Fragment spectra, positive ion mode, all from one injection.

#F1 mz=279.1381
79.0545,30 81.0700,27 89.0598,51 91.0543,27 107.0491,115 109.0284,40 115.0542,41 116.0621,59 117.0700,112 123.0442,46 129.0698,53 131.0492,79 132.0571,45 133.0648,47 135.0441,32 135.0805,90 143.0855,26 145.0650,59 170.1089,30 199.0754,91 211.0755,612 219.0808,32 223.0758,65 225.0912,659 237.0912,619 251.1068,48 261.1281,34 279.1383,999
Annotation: Composition C19H19O2+; not identified further. (p = 0.99). Retention 158 s.
Annotated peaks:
- 79.0545 C6H7+
- 81.0700 C6H9+
- 91.0543 C7H7+
- 107.0491 C7H7O+
- 109.0284 C6H5O2+
- 115.0542 C9H7+
- 117.0700 C9H9+
- 123.0442 C7H7O2+
- 129.0698 C10H9+
- 131.0492 C9H7O+
- 133.0648 C9H9O+
- 135.0441 C8H7O2+
- 135.0805 C9H11O+
- 145.0650 C10H9O+
- 199.0754 C13H11O2+ (C6H8 lost)
- 211.0755 C14H11O2+ (C5H8 lost)
- 219.0808 C16H11O+ (C3H8O lost)
- 223.0758 C15H11O2+ (C4H8 lost)
- 225.0912 C15H13O2+ (C4H6 lost)
- 237.0912 C16H13O2+ (C3H6 lost)
- 251.1068 C17H15O2+ (C2H4 lost)
- 261.1281 C19H17O+ (H2O lost)
- 279.1383 C19H19O2+ (precursor)

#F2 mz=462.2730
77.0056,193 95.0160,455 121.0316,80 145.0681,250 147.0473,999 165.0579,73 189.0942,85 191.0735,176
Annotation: No confident match or formula. Retention 159 s.

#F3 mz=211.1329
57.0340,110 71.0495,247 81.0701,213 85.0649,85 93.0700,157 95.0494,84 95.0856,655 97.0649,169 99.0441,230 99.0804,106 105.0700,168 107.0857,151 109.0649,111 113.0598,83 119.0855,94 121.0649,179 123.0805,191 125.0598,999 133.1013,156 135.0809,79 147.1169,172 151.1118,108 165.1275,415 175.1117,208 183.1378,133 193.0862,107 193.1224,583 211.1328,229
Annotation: Level 3: related to the [M+H-H2O]+ ion of 2-(6-hydroxy-6-methyloctyl)-2H-furan-5-one, CCC(C)(O)CCCCCC1C=CC(=O)O1, with +O -CH2 (+1.9793 Da). 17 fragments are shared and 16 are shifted. Ion formula C12H19O3+. The scaffold is a hypothesis. Retention 160 s.
Annotated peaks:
- 57.0340 C3H5O+
- 71.0495 C4H7O+
- 81.0701 C6H9+
- 85.0649 C5H9O+
- 93.0700 C7H9+
- 95.0494 C6H7O+
- 95.0856 C7H11+
- 97.0649 C6H9O+
- 99.0441 C5H7O2+
- 99.0804 C6H11O+
- 105.0700 C8H9+
- 107.0857 C8H11+
- 109.0649 C7H9O+
- 113.0598 C6H9O2+ (C6H10O lost)
- 119.0855 C9H11+ (C3H8O3 lost)
- 121.0649 C8H9O+ (C4H10O2 lost)
- 123.0805 C8H11O+ (C4H8O2 lost)
- 125.0598 C7H9O2+ (C5H10O lost)
- 133.1013 C10H13+ (C2H6O3 lost)
- 135.0809 C9H11O+ (C3H8O2 lost)
- 147.1169 C11H15+ (CH2O2 + H2O lost)
- 151.1118 C10H15O+ (C2H4O2 lost)
- 165.1275 C11H17O+ (CH2O2 lost)
- 175.1117 C12H15O+ (2 H2O lost)
- 193.1224 C12H17O2+ (H2O lost)
- 211.1328 C12H19O3+ (precursor)

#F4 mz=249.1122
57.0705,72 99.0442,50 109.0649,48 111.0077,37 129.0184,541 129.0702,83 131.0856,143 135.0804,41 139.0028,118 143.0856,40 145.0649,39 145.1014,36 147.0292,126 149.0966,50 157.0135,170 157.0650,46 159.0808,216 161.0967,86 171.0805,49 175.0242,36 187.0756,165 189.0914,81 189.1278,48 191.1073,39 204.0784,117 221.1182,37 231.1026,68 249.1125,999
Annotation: Composition C14H17O4+; not identified further. (p = 1.00). Retention 160 s.
Annotated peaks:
- 57.0705 C4H9+
- 99.0442 C5H7O2+
- 109.0649 C7H9O+
- 111.0077 C5H3O3+
- 129.0184 C5H5O4+
- 129.0702 C10H9+
- 131.0856 C10H11+
- 135.0804 C9H11O+
- 143.0856 C11H11+
- 145.0649 C10H9O+
- 145.1014 C11H13+
- 149.0966 C10H13O+
- 157.0650 C11H9O+ (C3H8O3 lost)
- 159.0808 C11H11O+ (C3H6O3 lost)
- 161.0967 C11H13O+ (C3H4O3 lost)
- 171.0805 C12H11O+ (C2H6O3 lost)
- 187.0756 C12H11O2+ (C2H6O2 lost)
- 189.0914 C12H13O2+ (C2H4O2 lost)
- 191.1073 C12H15O2+ (C2H2O2 lost)
- 204.0784 C12H12O3+•
- 221.1182 C13H17O3+ (CO lost)
- 231.1026 C14H15O3+ (H2O lost)
- 249.1125 C14H17O4+ (precursor)

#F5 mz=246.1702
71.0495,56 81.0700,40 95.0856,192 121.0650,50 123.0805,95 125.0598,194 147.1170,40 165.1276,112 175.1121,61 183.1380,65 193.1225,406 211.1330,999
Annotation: Composition C12H24NO4+; not identified further. (p = 1.00). Retention 160 s.
Annotated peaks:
- 71.0495 C4H7O+
- 81.0700 C6H9+
- 95.0856 C7H11+
- 121.0650 C8H9O+
- 123.0805 C8H11O+
- 125.0598 C7H9O2+
- 165.1276 C11H17O+ (CH7NO3 lost)
- 175.1121 C12H15O+ (H9NO3 lost)
- 183.1380 C11H19O2+ (CH5NO2 lost)
- 193.1225 C12H17O2+ (2 H2O + NH3 lost)
- 211.1330 C12H19O3+ (H2O + NH3 lost)

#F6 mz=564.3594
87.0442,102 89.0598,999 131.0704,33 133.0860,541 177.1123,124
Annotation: C24H50O13, [M+NH4]+: dodecaethylene glycol or an isomer (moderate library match). OCCOCCOCCOCCOCCOCCOCCOCCOCCOCCOCCOCCO. (Organic oxygen compounds / Organooxygen compounds). Retention 161 s.
Annotated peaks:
- 87.0442 C4H7O2+
- 89.0598 C4H9O2+
- 131.0704 C6H11O3+
- 133.0860 C6H13O3+
- 177.1123 C8H17O4+

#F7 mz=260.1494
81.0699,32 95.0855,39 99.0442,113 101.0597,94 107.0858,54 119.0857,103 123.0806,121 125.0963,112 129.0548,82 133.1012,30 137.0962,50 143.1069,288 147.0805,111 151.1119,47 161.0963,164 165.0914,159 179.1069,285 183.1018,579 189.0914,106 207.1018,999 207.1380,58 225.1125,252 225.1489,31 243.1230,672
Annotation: Ion C12H22NO5+, likely [M+NH4]+ of C12H18O5; structure open. (p = 0.99). Retention 161 s.
Annotated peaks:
- 99.0442 C5H7O2+
- 101.0597 C5H9O2+
- 107.0858 C8H11+
- 119.0857 C9H11+
- 123.0806 C8H11O+
- 125.0963 C8H13O+
- 129.0548 C6H9O3+
- 137.0962 C9H13O+
- 143.1069 C8H15O2+
- 147.0805 C10H11O+
- 151.1119 C10H15O+
- 161.0963 C11H13O+ (CH9NO4 lost)
- 165.0914 C10H13O2+ (C2H9NO3 lost)
- 179.1069 C11H15O2+ (CH7NO3 lost)
- 183.1018 C10H15O3+ (C2H7NO2 lost)
- 189.0914 C12H13O2+ (H9NO3 lost)
- 207.1018 C12H15O3+ (2 H2O + NH3 lost)
- 225.1125 C12H17O4+ (H2O + NH3 lost)
- 243.1230 C12H19O5+ (NH3 lost)

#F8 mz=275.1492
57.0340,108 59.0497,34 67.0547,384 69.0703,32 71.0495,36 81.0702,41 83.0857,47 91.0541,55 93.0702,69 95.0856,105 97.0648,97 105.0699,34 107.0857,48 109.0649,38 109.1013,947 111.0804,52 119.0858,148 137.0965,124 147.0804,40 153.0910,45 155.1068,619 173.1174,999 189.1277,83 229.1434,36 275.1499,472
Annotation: Tentative composition C13H23O6+. (p = 0.88). Retention 161 s.
Annotated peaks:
- 57.0340 C3H5O+
- 67.0547 C5H7+
- 81.0702 C6H9+
- 83.0857 C6H11+
- 91.0541 C7H7+
- 93.0702 C7H9+
- 95.0856 C7H11+
- 97.0648 C6H9O+
- 107.0857 C8H11+
- 109.1013 C8H13+
- 111.0804 C7H11O+
- 119.0858 C9H11+
- 137.0965 C9H13O+
- 153.0910 C9H13O2+
- 155.1068 C9H15O2+
- 173.1174 C9H17O3+
- 275.1499 C13H23O6+ (precursor)

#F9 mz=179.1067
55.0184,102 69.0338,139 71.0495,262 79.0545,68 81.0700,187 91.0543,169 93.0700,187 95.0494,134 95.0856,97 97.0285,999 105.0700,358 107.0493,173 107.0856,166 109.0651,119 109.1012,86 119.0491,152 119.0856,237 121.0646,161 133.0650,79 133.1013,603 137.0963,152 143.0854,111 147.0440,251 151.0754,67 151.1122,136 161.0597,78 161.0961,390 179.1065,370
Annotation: Composition C11H15O2+; not identified further. (p = 1.00). Retention 162 s.
Annotated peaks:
- 55.0184 C3H3O+
- 69.0338 C4H5O+
- 71.0495 C4H7O+
- 79.0545 C6H7+
- 81.0700 C6H9+ (C5H6O2 lost)
- 91.0543 C7H7+ (C4H8O2 lost)
- 93.0700 C7H9+ (C4H6O2 lost)
- 95.0494 C6H7O+ (C5H8O lost)
- 95.0856 C7H11+ (C4H4O2 lost)
- 97.0285 C5H5O2+ (C6H10 lost)
- 105.0700 C8H9+ (C3H6O2 lost)
- 107.0493 C7H7O+ (C4H8O lost)
- 107.0856 C8H11+ (C3H4O2 lost)
- 109.0651 C7H9O+ (C4H6O lost)
- 109.1012 C8H13+ (C3H2O2 lost)
- 119.0491 C8H7O+ (C3H8O lost)
- 119.0856 C9H11+ (C2H4O2 lost)
- 121.0646 C8H9O+ (C3H6O lost)
- 133.0650 C9H9O+ (C2H6O lost)
- 133.1013 C10H13+ (CH2O2 lost)
- 137.0963 C9H13O+ (C2H2O lost)
- 143.0854 C11H11+ (2 H2O lost)
- 151.0754 C9H11O2+ (C2H4 lost)
- 151.1122 C10H15O+ (CO lost)
- 161.0961 C11H13O+ (H2O lost)
- 179.1065 C11H15O2+ (precursor)

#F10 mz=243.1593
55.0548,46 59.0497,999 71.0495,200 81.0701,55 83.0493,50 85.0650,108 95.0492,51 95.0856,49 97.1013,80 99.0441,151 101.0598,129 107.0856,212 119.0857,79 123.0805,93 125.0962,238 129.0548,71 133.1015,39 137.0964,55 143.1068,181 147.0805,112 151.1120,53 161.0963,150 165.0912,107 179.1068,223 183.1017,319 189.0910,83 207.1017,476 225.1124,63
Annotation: Composition C13H23O4+; not identified further. (p = 0.96). Retention 162 s.
Annotated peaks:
- 55.0548 C4H7+
- 59.0497 C3H7O+
- 71.0495 C4H7O+
- 81.0701 C6H9+
- 83.0493 C5H7O+
- 85.0650 C5H9O+
- 95.0492 C6H7O+
- 95.0856 C7H11+
- 97.1013 C7H13+
- 99.0441 C5H7O2+
- 101.0598 C5H9O2+
- 107.0856 C8H11+
- 119.0857 C9H11+
- 123.0805 C8H11O+
- 125.0962 C8H13O+
- 129.0548 C6H9O3+
- 137.0964 C9H13O+
- 143.1068 C8H15O2+
- 147.0805 C10H11O+ (C3H12O3 lost)
- 151.1120 C10H15O+ (C3H8O3 lost)
- 161.0963 C11H13O+ (C2H10O3 lost)
- 165.0912 C10H13O2+ (C3H10O2 lost)
- 179.1068 C11H15O2+ (C2H8O2 lost)
- 183.1017 C10H15O3+ (C3H8O lost)

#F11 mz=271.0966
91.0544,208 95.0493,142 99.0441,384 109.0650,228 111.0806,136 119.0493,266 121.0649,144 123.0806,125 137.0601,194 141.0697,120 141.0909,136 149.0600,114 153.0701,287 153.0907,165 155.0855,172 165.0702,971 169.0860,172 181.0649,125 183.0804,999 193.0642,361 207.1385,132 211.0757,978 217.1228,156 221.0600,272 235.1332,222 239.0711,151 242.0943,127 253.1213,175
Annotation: No confident match or formula. Retention 163 s.

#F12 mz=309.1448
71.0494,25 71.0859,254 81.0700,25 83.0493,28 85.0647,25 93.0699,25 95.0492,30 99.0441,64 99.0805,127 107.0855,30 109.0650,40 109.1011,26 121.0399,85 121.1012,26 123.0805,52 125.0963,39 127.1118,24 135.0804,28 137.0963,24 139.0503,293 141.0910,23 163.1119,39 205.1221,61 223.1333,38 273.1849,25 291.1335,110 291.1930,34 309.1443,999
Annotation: Ion C15H21N2O5+, likely [M+H]+ of C15H20N2O5; structure open. (p = 0.92). Retention 163 s.
Annotated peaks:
- 71.0494 C4H7O+
- 71.0859 C5H11+
- 81.0700 C6H9+
- 83.0493 C5H7O+
- 85.0647 C5H9O+
- 93.0699 C7H9+
- 95.0492 C6H7O+
- 99.0441 C5H7O2+
- 99.0805 C6H11O+
- 107.0855 C8H11+
- 109.0650 C7H9O+
- 109.1011 C8H13+
- 121.0399 C6H5N2O+
- 121.1012 C9H13+
- 123.0805 C8H11O+
- 125.0963 C8H13O+
- 127.1118 C8H15O+
- 135.0804 C9H11O+
- 137.0963 C9H13O+
- 139.0503 C6H7N2O2+
- 141.0910 C8H13O2+
- 163.1119 C11H15O+
- 205.1221 C13H17O2+
- 223.1333 C13H19O3+ (C2H2N2O2 lost)
- 291.1335 C15H19N2O4+ (H2O lost)
- 309.1443 C15H21N2O5+ (precursor)

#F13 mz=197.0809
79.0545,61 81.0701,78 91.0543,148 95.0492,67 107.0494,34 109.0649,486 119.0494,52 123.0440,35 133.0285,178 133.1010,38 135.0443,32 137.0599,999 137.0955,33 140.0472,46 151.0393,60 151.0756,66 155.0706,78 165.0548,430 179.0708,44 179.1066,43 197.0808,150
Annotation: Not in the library, but it fragments like 1-(2-hydroxy-4,6-dimethoxyphenyl)-2-methoxyethan-1-one (COCC(=O)c1c(O)cc(OC)cc1OC) offset by -30.0106 = -CH2O. (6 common, 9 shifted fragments) That gives C10H12O4 ([M+H]+). The link is tentative. Retention 163 s.
Annotated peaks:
- 79.0545 C6H7+
- 81.0701 C6H9+
- 91.0543 C7H7+
- 95.0492 C6H7O+
- 107.0494 C7H7O+ (C3H6O3 lost)
- 109.0649 C7H9O+ (C3H4O3 lost)
- 123.0440 C7H7O2+ (C3H6O2 lost)
- 133.0285 C8H5O2+ (C2H8O2 lost)
- 135.0443 C8H7O2+ (C2H6O2 lost)
- 137.0599 C8H9O2+ (C2H4O2 lost)
- 151.0393 C8H7O3+ (C2H6O lost)
- 151.0756 C9H11O2+ (CH2O2 lost)
- 155.0706 C8H11O3+ (C2H2O lost)
- 165.0548 C9H9O3+ (CH4O lost)
- 179.0708 C10H11O3+ (H2O lost)
- 197.0808 C10H13O4+ (precursor)

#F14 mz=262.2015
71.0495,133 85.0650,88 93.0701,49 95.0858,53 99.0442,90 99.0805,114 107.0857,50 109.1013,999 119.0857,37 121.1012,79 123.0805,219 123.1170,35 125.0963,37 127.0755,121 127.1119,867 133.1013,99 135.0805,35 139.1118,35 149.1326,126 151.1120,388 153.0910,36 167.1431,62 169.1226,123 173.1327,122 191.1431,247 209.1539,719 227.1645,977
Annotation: Ion C13H28NO4+, likely [M+NH4]+ of C13H24O4; structure open. (p = 0.99). Retention 164 s.
Candidates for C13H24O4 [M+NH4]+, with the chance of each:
- CC(=O)CCC(O)C1(C)CCC(C(C)(C)O)O1: 0.11
- none of these: 0.89
Annotated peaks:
- 71.0495 C4H7O+
- 85.0650 C5H9O+
- 93.0701 C7H9+
- 95.0858 C7H11+
- 99.0442 C5H7O2+
- 99.0805 C6H11O+
- 107.0857 C8H11+
- 109.1013 C8H13+
- 121.1012 C9H13+
- 123.0805 C8H11O+
- 127.0755 C7H11O2+
- 127.1119 C8H15O+
- 133.1013 C10H13+
- 149.1326 C11H17+
- 151.1120 C10H15O+
- 167.1431 C11H19O+ (C2H9NO3 lost)
- 169.1226 C10H17O2+ (C3H11NO2 lost)
- 173.1327 C13H17+ (H11NO4 lost)
- 191.1431 C13H19O+ (H9NO3 lost)
- 209.1539 C13H21O2+ (2 H2O + NH3 lost)
- 227.1645 C13H23O3+ (H2O + NH3 lost)

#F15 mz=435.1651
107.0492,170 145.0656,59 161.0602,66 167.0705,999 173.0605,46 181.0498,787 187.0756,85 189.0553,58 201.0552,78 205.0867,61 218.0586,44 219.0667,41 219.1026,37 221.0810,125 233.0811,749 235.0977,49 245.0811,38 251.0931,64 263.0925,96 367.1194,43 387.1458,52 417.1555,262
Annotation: Ion C22H27O9+, likely [M+H]+ of C22H26O9; structure open. Class: Furanoid lignans. (p = 0.99). Retention 164 s.
Candidates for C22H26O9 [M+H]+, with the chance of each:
- Ciwujiatone, COc1cc(C(=O)C2COC(c3cc(OC)c(O)c(OC)c3)C2CO)cc(OC)c1O: 0.45
- COc1cc(C2OCC3C2COC3(O)c2cc(OC)c(O)c(OC)c2)cc(OC)c1O (in silico): 0.03
- none of these: 0.52
Annotated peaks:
- 107.0492 C7H7O+
- 145.0656 C10H9O+
- 161.0602 C10H9O2+
- 167.0705 C9H11O3+
- 173.0605 C11H9O2+
- 181.0498 C9H9O4+
- 187.0756 C12H11O2+
- 189.0553 C11H9O3+
- 201.0552 C12H9O3+
- 205.0867 C12H13O3+
- 221.0810 C12H13O4+
- 233.0811 C13H13O4+
- 235.0977 C13H15O4+
- 263.0925 C14H15O5+
- 417.1555 C22H25O8+ (H2O lost)

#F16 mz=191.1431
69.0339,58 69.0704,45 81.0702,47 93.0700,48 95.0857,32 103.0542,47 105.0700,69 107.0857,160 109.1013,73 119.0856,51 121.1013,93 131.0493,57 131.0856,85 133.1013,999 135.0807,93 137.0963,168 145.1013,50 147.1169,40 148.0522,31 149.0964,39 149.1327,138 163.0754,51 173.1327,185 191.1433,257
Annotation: Composition C13H19O+; not identified further. (p = 1.00). Retention 164 s.
Annotated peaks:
- 69.0339 C4H5O+
- 69.0704 C5H9+
- 81.0702 C6H9+
- 93.0700 C7H9+ (C6H10O lost)
- 103.0542 C8H7+ (C5H12O lost)
- 105.0700 C8H9+ (C5H10O lost)
- 107.0857 C8H11+ (C5H8O lost)
- 109.1013 C8H13+ (C5H6O lost)
- 119.0856 C9H11+ (C4H8O lost)
- 121.1013 C9H13+ (C4H6O lost)
- 131.0856 C10H11+ (C3H8O lost)
- 133.1013 C10H13+ (C3H6O lost)
- 135.0807 C9H11O+ (C4H8 lost)
- 137.0963 C9H13O+ (C4H6 lost)
- 145.1013 C11H13+ (C2H6O lost)
- 149.1327 C11H17+ (C2H2O lost)
- 173.1327 C13H17+ (H2O lost)
- 191.1433 C13H19O+ (precursor)

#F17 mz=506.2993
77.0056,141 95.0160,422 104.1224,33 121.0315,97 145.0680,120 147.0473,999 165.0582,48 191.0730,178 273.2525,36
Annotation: No confident match or formula. Retention 165 s.

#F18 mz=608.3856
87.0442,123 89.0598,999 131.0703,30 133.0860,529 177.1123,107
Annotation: [M+NH4]+ of C26H54O14. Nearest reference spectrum HO-PEG13-OH, C(COCCOCCO)OCCOCCOCCOCCOCCOCCOCCOCCOCCOCCO; the fit is partial, so an isomer is as likely. Retention 165 s.
Annotated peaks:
- 87.0442 C4H7O2+
- 89.0598 C4H9O2+
- 133.0860 C6H13O3+
- 177.1123 C8H17O4+

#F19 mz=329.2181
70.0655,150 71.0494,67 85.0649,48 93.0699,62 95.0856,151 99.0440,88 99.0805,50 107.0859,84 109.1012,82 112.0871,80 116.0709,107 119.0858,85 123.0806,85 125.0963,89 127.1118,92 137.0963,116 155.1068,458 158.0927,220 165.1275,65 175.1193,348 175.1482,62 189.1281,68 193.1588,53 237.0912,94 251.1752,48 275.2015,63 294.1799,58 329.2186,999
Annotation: Ion C15H29N4O4+, likely [M+H]+ of C15H28N4O4; structure open. Class: Carboxylic acids and derivatives. (p = 0.93). Retention 165 s.
Annotated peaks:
- 70.0655 C4H8N+
- 71.0494 C4H7O+
- 85.0649 C5H9O+
- 93.0699 C7H9+
- 95.0856 C7H11+
- 99.0440 C5H7O2+
- 99.0805 C6H11O+
- 107.0859 C8H11+
- 109.1012 C8H13+
- 112.0871 C5H10N3+
- 116.0709 C5H10NO2+
- 119.0858 C9H11+
- 123.0806 C8H11O+
- 125.0963 C8H13O+
- 127.1118 C8H15O+
- 137.0963 C9H13O+
- 155.1068 C9H15O2+
- 158.0927 C6H12N3O2+
- 165.1275 C11H17O+
- 175.1193 C6H15N4O2+
- 175.1482 C13H19+
- 189.1281 C13H17O+
- 193.1588 C13H21O+
- 251.1752 C14H23N2O2+ (CH6N2O2 lost)
- 329.2186 C15H29N4O4+ (precursor)

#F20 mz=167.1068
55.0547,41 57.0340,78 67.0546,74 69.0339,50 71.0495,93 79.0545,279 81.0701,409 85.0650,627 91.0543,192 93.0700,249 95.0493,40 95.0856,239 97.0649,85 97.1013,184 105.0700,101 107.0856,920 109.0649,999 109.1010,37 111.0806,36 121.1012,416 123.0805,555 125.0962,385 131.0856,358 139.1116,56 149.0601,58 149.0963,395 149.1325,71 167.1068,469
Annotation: Ion C10H15O2+, likely [M+H]+ of C10H14O2; structure open. (p = 0.83). Retention 165 s.
Annotated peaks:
- 55.0547 C4H7+
- 57.0340 C3H5O+
- 67.0546 C5H7+
- 69.0339 C4H5O+ (C6H10O lost)
- 71.0495 C4H7O+ (C6H8O lost)
- 79.0545 C6H7+ (C4H8O2 lost)
- 81.0701 C6H9+ (C4H6O2 lost)
- 85.0650 C5H9O+ (C5H6O lost)
- 91.0543 C7H7+ (C3H8O2 lost)
- 93.0700 C7H9+ (C3H6O2 lost)
- 95.0493 C6H7O+ (C4H8O lost)
- 95.0856 C7H11+ (C3H4O2 lost)
- 97.0649 C6H9O+ (C4H6O lost)
- 97.1013 C7H13+ (C3H2O2 lost)
- 105.0700 C8H9+ (C2H6O2 lost)
- 107.0856 C8H11+ (C2H4O2 lost)
- 109.0649 C7H9O+ (C3H6O lost)
- 121.1012 C9H13+ (CH2O2 lost)
- 123.0805 C8H11O+ (C2H4O lost)
- 125.0962 C8H13O+ (C2H2O lost)
- 131.0856 C10H11+ (2 H2O lost)
- 139.1116 C9H15O+ (CO lost)
- 149.0963 C10H13O+ (H2O lost)
- 167.1068 C10H15O2+ (precursor)

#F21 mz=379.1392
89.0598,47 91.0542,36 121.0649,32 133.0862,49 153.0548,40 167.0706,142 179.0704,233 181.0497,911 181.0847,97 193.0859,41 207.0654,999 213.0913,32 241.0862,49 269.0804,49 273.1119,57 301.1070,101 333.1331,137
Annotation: Composition C19H23O8+; not identified further. (p = 1.00). Retention 166 s.
Annotated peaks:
- 89.0598 C4H9O2+
- 133.0862 C6H13O3+
- 167.0706 C9H11O3+
- 179.0704 C10H11O3+
- 181.0497 C9H9O4+
- 193.0859 C11H13O3+
- 207.0654 C11H11O4+
- 241.0862 C15H13O3+
- 269.0804 C16H13O4+
- 273.1119 C16H17O4+
- 301.1070 C17H17O5+ (C2H6O3 lost)
- 333.1331 C18H21O6+ (CH2O2 lost)

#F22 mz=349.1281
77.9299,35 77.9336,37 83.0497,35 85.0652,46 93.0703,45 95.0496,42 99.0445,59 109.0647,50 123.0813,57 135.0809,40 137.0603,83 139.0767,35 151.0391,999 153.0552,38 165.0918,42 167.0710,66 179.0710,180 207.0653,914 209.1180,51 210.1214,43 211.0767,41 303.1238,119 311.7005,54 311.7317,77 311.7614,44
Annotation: Ion C18H21O7+, likely [M+H]+ of C18H20O7; structure open. (p = 0.94). Retention 166 s.
Candidates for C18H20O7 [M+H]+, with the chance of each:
- COc1cc(C(=O)C(CO)c2cc(OC)c(O)c(OC)c2)ccc1O: 0.12
- none of these: 0.88
Annotated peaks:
- 85.0652 C5H9O+
- 93.0703 C7H9+
- 95.0496 C6H7O+
- 99.0445 C5H7O2+
- 109.0647 C7H9O+
- 123.0813 C8H11O+
- 137.0603 C8H9O2+
- 151.0391 C8H7O3+
- 165.0918 C10H13O2+
- 167.0710 C9H11O3+
- 179.0710 C10H11O3+
- 207.0653 C11H11O4+
- 209.1180 C12H17O3+
- 303.1238 C17H19O5+ (CH2O2 lost)

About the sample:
Organism or sample type: Homo sapiens
MS platform: Q Exactive
Material: skin swab
Project: Pharm vs Control Skin study
